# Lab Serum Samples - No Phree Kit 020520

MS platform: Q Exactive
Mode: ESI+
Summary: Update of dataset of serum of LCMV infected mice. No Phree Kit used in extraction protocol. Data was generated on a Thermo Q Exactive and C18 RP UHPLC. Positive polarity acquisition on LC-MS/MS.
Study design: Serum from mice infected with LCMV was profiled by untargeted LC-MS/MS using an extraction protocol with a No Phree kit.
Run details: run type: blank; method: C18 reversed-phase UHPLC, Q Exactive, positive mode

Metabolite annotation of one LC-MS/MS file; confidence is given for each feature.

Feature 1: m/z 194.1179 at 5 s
58.0660:13 C3H8N+
70.0658:6 C4H8N+
82.9339:2
84.9604:14
102.9706:3
105.0710:2 C8H9+
107.0493:3 C7H7O+
135.0443:46 C8H7O2+
138.0661:4
139.1236:2
141.9707:6
142.9778:3
165.1017:3
167.1184:2
170.9735:13
181.0720:2
188.9255:12
194.1178:100 precursor
Assignment: The ion is C11H16NO2+.
Candidates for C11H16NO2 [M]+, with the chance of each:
- (4-carboxyphenyl)methyl-trimethylazanium, C[N+](C)(C)Cc1ccc(C(=O)O)cc1: 0.30
- (3-carboxyphenyl)methyl-trimethylazanium, C[N+](C)(C)Cc1cccc(C(=O)O)c1: 0.05
- other: 0.65

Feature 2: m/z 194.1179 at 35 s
58.0660:12 C3H8N+
70.0659:8 C4H8N+
84.9603:8
107.0494:3 C7H7O+
135.0443:46 C8H7O2+
136.0473:2
138.0666:7
141.9706:5
142.9786:4
170.9736:9
188.9246:3
194.1178:100 precursor
Assignment: Ion C11H16NO2+, likely [M+H]+ of C11H15NO2; structure open.

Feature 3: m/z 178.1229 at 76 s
56.9657:12
58.0660:16 C3H8N+
88.0222:9
91.0550:15 C7H7+
119.0495:52 C8H7O+
149.0124:23
151.0507:12
167.0231:6
172.9537:12
178.1228:100 precursor
Assignment: Ion C11H16NO+, likely [M+H]+ of C11H15NO; structure open.

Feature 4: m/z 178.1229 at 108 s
56.9657:5
56.9757:4
58.0660:21 C3H8N+
83.0135:4
85.0462:4
88.0221:6
91.0548:10 C7H7+
94.0294:4 C5H4NO+
119.0494:48 C8H7O+
149.0122:13
167.0234:7
172.9524:13
178.1222:100 precursor
Assignment: The ion is C11H16NO+.
Candidates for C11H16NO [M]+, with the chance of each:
- (2-formylphenyl)methyl-trimethylazanium, C[N+](C)(C)Cc1ccccc1C=O: 0.16
- (3-formylphenyl)methyl-trimethylazanium, C[N+](C)(C)Cc1cccc(C=O)c1: 0.11
- trimethyl(phenacyl)azanium, C[N+](C)(C)CC(=O)c1ccccc1: 0.06
- other: 0.67

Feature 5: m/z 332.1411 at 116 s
70.0658:2 C4H8N+
204.0697:2
205.0773:3
231.0569:3 C12H8FN2O2+
231.0934:4
245.1089:20
246.1122:1
268.1440:4
288.1511:32 C16H19FN3O+
289.1552:4
314.1305:2 C17H17FN3O2+
332.1409:100 precursor
Assignment: Ion C17H19FN3O3+, likely [M+H]+ of C17H18FN3O3; structure open. Class: Quinolines and derivatives.

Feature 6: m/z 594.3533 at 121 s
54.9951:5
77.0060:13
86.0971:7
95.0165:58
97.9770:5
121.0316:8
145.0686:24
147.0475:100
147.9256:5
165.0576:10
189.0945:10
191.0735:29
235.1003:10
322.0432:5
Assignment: Unknown.

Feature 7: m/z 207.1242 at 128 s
83.0611:23 C4H7N2+
84.0451:7 C4H6NO+
84.9603:12
124.0873:23 C6H10N3+
148.0871:44 C8H10N3+
165.1138:100 C8H13N4+
166.0977:37 C8H12N3O+
166.1172:5
207.1246:36 precursor
Assignment: The ion is C10H15N4O+.

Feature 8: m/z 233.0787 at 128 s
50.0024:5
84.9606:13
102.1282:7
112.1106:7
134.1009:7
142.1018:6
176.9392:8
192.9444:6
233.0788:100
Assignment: No confident match or formula.

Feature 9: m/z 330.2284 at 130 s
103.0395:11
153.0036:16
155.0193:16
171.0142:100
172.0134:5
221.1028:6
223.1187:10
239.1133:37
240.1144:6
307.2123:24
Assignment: Unknown.

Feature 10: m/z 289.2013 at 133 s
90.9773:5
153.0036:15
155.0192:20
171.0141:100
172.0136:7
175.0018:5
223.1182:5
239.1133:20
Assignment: No confident match or formula.

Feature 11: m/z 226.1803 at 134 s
55.0550:6 C4H7+
57.0707:11 C4H9+
67.0549:9 C5H7+
69.0708:14 C5H9+
71.0862:7 C5H11+
81.0706:32 C6H9+
83.0862:26 C6H11+
86.0608:8 C4H8NO+
86.0969:8 C5H12N+
90.9772:21
91.0548:5 C7H7+
93.0705:12 C7H9+
95.0863:25 C7H11+
97.0653:8 C6H9O+
97.1020:25 C7H13+
100.0766:6 C5H10NO+
107.0862:14 C8H11+
109.0654:8 C7H9O+
109.1015:9 C8H13+
111.0809:9 C7H11O+
121.1016:21 C9H13+
123.0808:20 C8H11O+
124.1123:9 C8H14N+
125.0963:9 C8H13O+
131.0856:5 C10H11+
162.0080:6
163.1485:29 C12H19+
169.0860:9
173.1326:9 C13H17+
180.1748:65 C12H22N+
181.1589:11 C12H21O+
197.0917:6
198.1862:6 C12H24NO+
208.1701:8 C13H22NO+
209.1538:24 C13H21O2+
226.1806:100 precursor
Assignment: The ion is C13H24NO2+.
Candidates, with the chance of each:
- 13-amino-13-oxotridecanoic acid, NC(=O)CCCCCCCCCCCC(=O)O as [M+H-H2O]+ (in silico): 0.09
- azacyclotetradecane-2,14-dione, O=C1CCCCCCCCCCCC(=O)N1 as [M+H]+: 0.03
- 12-(methylamino)-12-oxododecanoic acid, CNC(=O)CCCCCCCCCCC(=O)O as [M+H-H2O]+: 0.03
- other: 0.85

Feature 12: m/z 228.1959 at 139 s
55.0551:14 C4H7+
67.0550:27 C5H7+
69.0707:20 C5H9+
81.0706:39 C6H9+
83.0862:37 C6H11+
85.0654:9 C5H9O+
86.0970:8 C5H12N+
93.0706:12 C7H9+
95.0861:100 C7H11+
96.0894:6
97.0654:11 C6H9O+
97.1018:33 C7H13+
105.0703:8 C8H9+
107.0860:9 C8H11+
109.1017:66 C8H13+
110.1051:5
111.0808:13 C7H11O+
111.1171:6 C8H15+
119.0861:18 C9H11+
121.1014:10 C9H13+
123.0811:7 C8H11O+
123.1172:11 C9H15+
127.0760:6 C7H11O2+
133.1011:19 C10H13+
135.1172:9 C10H15+
137.0965:14
147.1172:13 C11H15+
149.1327:6 C11H17+
151.1483:15 C11H19+
175.1484:80 C13H19+
176.1523:7
193.1587:34 C13H21O+
210.1846:6
211.1696:9 C13H23O2+
212.0656:37
228.1961:15 precursor
Assignment: The ion is C13H26NO2+. Class: Fatty Acyls.
